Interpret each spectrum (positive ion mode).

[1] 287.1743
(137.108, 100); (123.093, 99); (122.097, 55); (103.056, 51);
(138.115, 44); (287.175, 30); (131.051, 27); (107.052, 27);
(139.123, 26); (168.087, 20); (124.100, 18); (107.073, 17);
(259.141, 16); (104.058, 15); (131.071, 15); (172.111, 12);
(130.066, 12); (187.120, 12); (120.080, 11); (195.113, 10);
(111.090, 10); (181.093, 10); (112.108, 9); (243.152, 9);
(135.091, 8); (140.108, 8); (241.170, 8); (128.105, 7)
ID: C17H23N2O2+; most likely C17H22N2O2 as [M+H]+. No structure assigned. Likely class: Carboxylic acids and derivatives. Confidence 0.94. Retention time: 3.1 min.
Fragment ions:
- 287.175 C17H23N2O2+ precursor
- 241.170 C16H21N2+ (CH2O2 lost)
- 195.113 C10H15N2O2+ (C7H8 lost)
- 172.111 C12H14N+ (C5H9NO2 lost)
- 140.108 C8H14NO+ (C9H9NO lost)
- 139.123 C8H15N2+ (C9H8O2 lost)
- 137.108 C8H13N2+ (C9H10O2 lost)
- 135.091 C8H11N2+ (C9H12O2 lost)
- 130.066 C9H8N+ (C8H15NO2 lost)
- 123.093 C7H11N2+ (C10H12O2 lost)
- 122.097 C8H12N+ (C9H11NO2 lost)
- 120.080 C8H10N+ (C9H13NO2 lost)
- 103.056 C8H7+ (C9H16N2O2 lost)

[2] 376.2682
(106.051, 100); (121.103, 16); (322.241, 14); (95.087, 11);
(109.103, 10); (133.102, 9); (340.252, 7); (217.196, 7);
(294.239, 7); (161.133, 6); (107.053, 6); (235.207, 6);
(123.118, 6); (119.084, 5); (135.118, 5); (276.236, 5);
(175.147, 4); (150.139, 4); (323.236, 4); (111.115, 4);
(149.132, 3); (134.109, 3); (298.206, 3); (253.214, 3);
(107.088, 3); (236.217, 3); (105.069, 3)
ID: C19H38NO6+; most likely C19H37NO6 as [M+H]+. No structure assigned. Confidence 0.97. Retention time: 4.2 min.
Structure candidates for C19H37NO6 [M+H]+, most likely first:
- O=C(CCCCCCCC(O)CCCCCCCO)NC(CO)C(=O)O (in silico) 0.07
- O=C(CCCCCCCCC(O)CCCCCCO)NC(CO)C(=O)O (in silico) 0.07
- something else 0.86
Fragment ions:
- 340.252 C19H34NO4+ (2 H2O lost)
- 322.241 C19H32NO3+ (3 H2O lost)
- 235.207 C16H27O+ (C3H11NO5 lost)
- 217.196 C16H25+ (C3H13NO6 lost)
- 161.133 C12H17+
- 135.118 C10H15+
- 133.102 C10H13+
- 123.118 C9H15+
- 121.103 C9H13+
- 109.103 C8H13+
- 106.051 C3H8NO3+
- 95.087 C7H11+

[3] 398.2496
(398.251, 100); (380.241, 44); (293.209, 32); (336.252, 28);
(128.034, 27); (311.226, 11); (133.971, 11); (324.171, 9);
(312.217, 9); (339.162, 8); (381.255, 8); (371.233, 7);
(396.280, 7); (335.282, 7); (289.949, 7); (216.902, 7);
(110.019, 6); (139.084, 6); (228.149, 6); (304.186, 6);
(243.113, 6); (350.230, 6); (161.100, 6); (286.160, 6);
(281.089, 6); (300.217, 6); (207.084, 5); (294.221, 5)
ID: C19H37NNaO6+; most likely C19H37NO6 as [M+Na]+. No structure assigned. This ion alone may not settle the call. Confidence 0.92. Retention time: 4.2 min.
Fragment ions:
- 398.251 C19H37NNaO6+ precursor
- 380.241 C19H35NNaO5+ (H2O lost)
- 350.230 C18H33NNaO4+ (CH4O2 lost)
- 336.252 C18H35NNaO3+ (CH2O3 lost)
- 293.209 C16H30NaO3+ (C3H7NO3 lost)
- 128.034 C5H6NO3+

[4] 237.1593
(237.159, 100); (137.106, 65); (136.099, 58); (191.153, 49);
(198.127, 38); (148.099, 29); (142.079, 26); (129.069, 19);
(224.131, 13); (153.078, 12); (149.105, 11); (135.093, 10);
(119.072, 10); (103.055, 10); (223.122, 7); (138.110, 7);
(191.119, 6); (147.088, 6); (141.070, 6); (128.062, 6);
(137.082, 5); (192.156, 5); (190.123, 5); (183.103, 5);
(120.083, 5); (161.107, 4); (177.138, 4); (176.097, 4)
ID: C13H21N2O2+; most likely C13H20N2O2 as [M+H]+. No structure assigned. Likely class: Carboxylic acids and derivatives. Confidence 0.98. Retention time: 2.9 min.
Fragment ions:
- 237.159 C13H21N2O2+ precursor
- 191.153 C12H19N2+ (CH2O2 lost)
- 191.119 C11H15N2O+ (C2H6O lost)
- 190.123 C12H16NO+ (CH5NO lost)
- 177.138 C11H17N2+ (C2H4O2 lost)
- 161.107 C10H13N2+ (C3H8O2 lost)
- 141.070 C11H9+ (C2H12N2O2 lost)
- 137.106 C8H13N2+ (C5H8O2 lost)
- 135.093 C8H11N2+ (C5H10O2 lost)
- 129.069 C10H9+ (C3H12N2O2 lost)
- 103.055 C8H7+ (C5H14N2O2 lost)

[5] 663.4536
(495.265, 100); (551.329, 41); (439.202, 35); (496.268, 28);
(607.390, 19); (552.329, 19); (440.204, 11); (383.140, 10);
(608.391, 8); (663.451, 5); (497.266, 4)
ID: Level 2: Tris(2,4-di-tert-butylphenyl)phosphate | C42H63O4P | [M+H]+ | CC(C)(C)c1ccc(OP(=O)(Oc2ccc(C(C)(C)C)cc2C(C)(C)C)Oc2ccc(C(C)(C)C)cc2C(C)(C)C)c(C(C)(C)C)c1. Compound class: Organic phosphoric acids and derivatives. Retention time: 10.3 min.
Fragment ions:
- 663.451 C42H64O4P+ precursor
- 607.390 C38H56O4P+ (C4H8 lost)
- 551.329 C34H48O4P+ (C8H16 lost)
- 495.265 C30H40O4P+ (C12H24 lost)
- 439.202 C26H32O4P+
- 383.140 C22H24O4P+

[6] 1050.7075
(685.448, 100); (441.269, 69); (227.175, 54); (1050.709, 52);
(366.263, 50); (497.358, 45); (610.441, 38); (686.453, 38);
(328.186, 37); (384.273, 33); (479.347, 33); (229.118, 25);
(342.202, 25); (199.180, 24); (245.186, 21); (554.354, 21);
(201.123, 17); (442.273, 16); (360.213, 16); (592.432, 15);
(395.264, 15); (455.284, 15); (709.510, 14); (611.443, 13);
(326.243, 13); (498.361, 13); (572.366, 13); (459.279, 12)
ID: [M+H]+ of C54H95N7O13: Surfactin D, CC(C)CCCCCCCCCCC1CC(=O)NC(CCC(=O)O)C(=O)NC(CC(C)C)C(=O)NC(CC(C)C)C(=O)NC(C(C)C)C(=O)NC(CC(=O)O)C(=O)NC(CC(C)C)C(=O)NC(CC(C)C)C(=O)O1, or an isomer much like it. Likely class: Peptidomimetics. Confidence 0.91. Retention time: 8.0 min.
Structure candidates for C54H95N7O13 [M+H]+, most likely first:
- Surfactin D, CC(C)CCCCCCCCCCC1CC(=O)NC(CCC(=O)O)C(=O)NC(CC(C)C)C(=O)NC(CC(C)C)C(=O)NC(C(C)C)C(=O)NC(CC(=O)O)C(=O)NC(CC(C)C)C(=O)NC(CC(C)C)C(=O)O1 0.05
- CCCCCCCCCCCCCC1CC(=O)NC(CCC(=O)O)C(=O)NC(CC(C)C)C(=O)NC(CC(C)C)C(=O)NC(C(C)C)C(=O)NC(CC(=O)O)C(=O)NC(CC(C)C)C(=O)NC(CC(C)C)C(=O)O1 (in silico) 0.04
- CCCC1NC(=O)C(CCC(=O)O)NC(=O)CC(CCCCCCCCCCCC(C)C)OC(=O)C(C(C)C)NC(=O)C(CC(C)C)NC(=O)C(CC(=O)O)NC(=O)C(CC(C)C)NC(=O)C(CC(C)C)NC1=O 0.04
- something else 0.87
Fragment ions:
- 1050.709 C54H96N7O13+ precursor
- 245.186 C12H25N2O3+
- 201.123 C9H17N2O3+
- 199.180 C11H23N2O+

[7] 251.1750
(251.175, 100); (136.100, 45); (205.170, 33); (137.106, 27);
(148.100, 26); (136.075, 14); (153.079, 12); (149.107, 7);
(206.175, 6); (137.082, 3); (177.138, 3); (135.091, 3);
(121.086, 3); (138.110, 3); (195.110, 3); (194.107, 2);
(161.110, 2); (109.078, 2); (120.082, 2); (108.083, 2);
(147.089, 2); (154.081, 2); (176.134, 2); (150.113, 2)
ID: C14H23N2O2+; most likely C14H22N2O2 as [M+H]+. No structure assigned. Likely class: Carboxylic acids and derivatives. Confidence 0.98. Retention time: 3.3 min.
Fragment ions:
- 205.170 C13H21N2+ (CH2O2 lost)
- 177.138 C11H17N2+ (C3H6O2 lost)
- 149.107 C9H13N2+ (C5H10O2 lost)
- 137.106 C8H13N2+ (C6H10O2 lost)
- 136.075 C8H10NO+ (C6H13NO lost)
- 135.091 C8H11N2+ (C6H12O2 lost)
- 120.082 C8H10N+ (C6H13NO2 lost)

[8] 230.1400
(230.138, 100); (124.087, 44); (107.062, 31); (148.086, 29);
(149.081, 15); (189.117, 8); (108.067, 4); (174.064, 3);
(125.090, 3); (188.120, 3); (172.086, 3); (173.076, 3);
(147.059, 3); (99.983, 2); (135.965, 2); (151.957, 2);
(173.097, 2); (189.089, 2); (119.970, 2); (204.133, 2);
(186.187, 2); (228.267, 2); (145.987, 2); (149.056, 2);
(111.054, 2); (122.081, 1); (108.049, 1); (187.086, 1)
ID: The ion is C12H16N5+. Likely class: Diazines. Confidence 1.00. Retention time: 12.3 min.
Fragment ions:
- 230.138 C12H16N5+ precursor
- 188.120 C11H14N3+ (CH2N2 lost)
- 172.086 C10H10N3+ (C2H6N2 lost)
- 149.081 C7H9N4+ (C5H7N lost)
- 148.086 C8H10N3+ (C4H6N2 lost)
- 124.087 C6H10N3+ (C6H6N2 lost)
- 107.062 C6H7N2+ (C6H9N3 lost)

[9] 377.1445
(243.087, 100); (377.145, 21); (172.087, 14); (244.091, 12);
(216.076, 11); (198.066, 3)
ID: C17H20N4O6, seen as [M+H]+; assigned to Riboflavin, Cc1cc2nc3c(=O)[nH]c(=O)nc-3n(CC(O)C(O)C(O)CO)c2cc1C. Likely class: Pteridines and derivatives. Confidence 0.92. Retention time: 2.7 min.
Structure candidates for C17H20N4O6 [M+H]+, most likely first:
- Riboflavin, Cc1cc2nc3c(=O)[nH]c(=O)nc-3n(CC(O)C(O)C(O)CO)c2cc1C 0.92
- something else 0.08
Fragment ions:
- 377.145 C17H21N4O6+ precursor
- 216.076 C11H10N3O2+ (C6H11NO4 lost)
- 172.087 C10H10N3+

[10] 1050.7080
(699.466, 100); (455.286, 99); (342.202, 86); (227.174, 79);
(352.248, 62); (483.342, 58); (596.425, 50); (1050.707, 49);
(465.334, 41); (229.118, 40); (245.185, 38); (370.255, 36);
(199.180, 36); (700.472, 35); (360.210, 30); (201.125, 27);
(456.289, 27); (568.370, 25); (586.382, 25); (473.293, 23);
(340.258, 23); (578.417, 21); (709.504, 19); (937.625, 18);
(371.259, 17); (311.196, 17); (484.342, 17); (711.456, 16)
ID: C54H96N7O13+; most likely C54H95N7O13 as [M+H]+. No structure assigned. Confidence 0.98. Retention time: 7.9 min.
Fragment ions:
- 1050.707 C54H96N7O13+ precursor
- 201.125 C9H17N2O3+

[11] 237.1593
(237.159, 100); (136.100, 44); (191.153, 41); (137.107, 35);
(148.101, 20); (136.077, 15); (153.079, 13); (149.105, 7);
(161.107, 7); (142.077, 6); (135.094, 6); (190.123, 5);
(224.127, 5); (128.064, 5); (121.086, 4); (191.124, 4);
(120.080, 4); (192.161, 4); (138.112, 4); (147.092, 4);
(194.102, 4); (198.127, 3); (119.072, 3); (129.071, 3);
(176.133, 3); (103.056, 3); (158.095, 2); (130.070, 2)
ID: C13H21N2O2+; most likely C13H20N2O2 as [M+H]+. No structure assigned. Likely class: Carboxylic acids and derivatives. Confidence 0.98. Retention time: 2.9 min.
Fragment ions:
- 237.159 C13H21N2O2+ precursor
- 191.153 C12H19N2+ (CH2O2 lost)
- 190.123 C12H16NO+ (CH5NO lost)
- 161.107 C10H13N2+ (C3H8O2 lost)
- 147.092 C9H11N2+ (C4H10O2 lost)
- 137.107 C8H13N2+ (C5H8O2 lost)
- 136.077 C8H10NO+ (C5H11NO lost)
- 129.071 C10H9+ (C3H12N2O2 lost)

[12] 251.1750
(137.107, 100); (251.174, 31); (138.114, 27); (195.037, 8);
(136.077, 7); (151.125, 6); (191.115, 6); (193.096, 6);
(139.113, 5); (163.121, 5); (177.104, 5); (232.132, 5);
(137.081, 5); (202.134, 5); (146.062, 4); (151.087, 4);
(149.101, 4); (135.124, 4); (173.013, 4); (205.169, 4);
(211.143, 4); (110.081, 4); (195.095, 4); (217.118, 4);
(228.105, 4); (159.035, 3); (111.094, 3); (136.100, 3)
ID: The ion is C14H23N2O2+. Confidence 0.93. Retention time: 2.6 min.
Fragment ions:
- 251.174 C14H23N2O2+ precursor
- 193.096 C10H13N2O2+ (C4H10 lost)
- 177.104 C10H13N2O+ (C4H10O lost)
- 151.087 C8H11N2O+ (C6H12O lost)
- 139.113 C9H15O+ (C5H8N2O lost)
- 137.107 C8H13N2+ (C6H10O2 lost)
- 136.077 C8H10NO+ (C6H13NO lost)

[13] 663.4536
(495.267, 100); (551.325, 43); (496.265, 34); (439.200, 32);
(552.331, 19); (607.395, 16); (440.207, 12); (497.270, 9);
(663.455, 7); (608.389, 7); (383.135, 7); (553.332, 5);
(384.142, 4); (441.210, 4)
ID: [M+H]+ of Tris(2,4-di-tert-butylphenyl)phosphate (C42H63O4P); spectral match. O(c1ccc(C(C)(C)C)cc1C(C)(C)C)P(=O)(Oc1ccc(C(C)(C)C)cc1C(C)(C)C)Oc1ccc(C(C)(C)C)cc1C(C)(C)C A positional isomer or stereoisomer could give the same spectrum. Class: Organic acids and derivatives / Organic phosphoric acids and derivatives. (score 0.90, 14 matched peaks). Retention time: 10.2 min.
Fragment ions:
- 663.455 C42H64O4P+ precursor
- 607.395 C38H56O4P+ (C4H8 lost)
- 551.325 C34H48O4P+ (C8H16 lost)
- 495.267 C30H40O4P+ (C12H24 lost)
- 439.200 C26H32O4P+

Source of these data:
Organism or sample type: Bacillus subtilis
Mass spectrometer: maXis
Genotype: morphotype T
Strain: EA-CB0015
Dataset: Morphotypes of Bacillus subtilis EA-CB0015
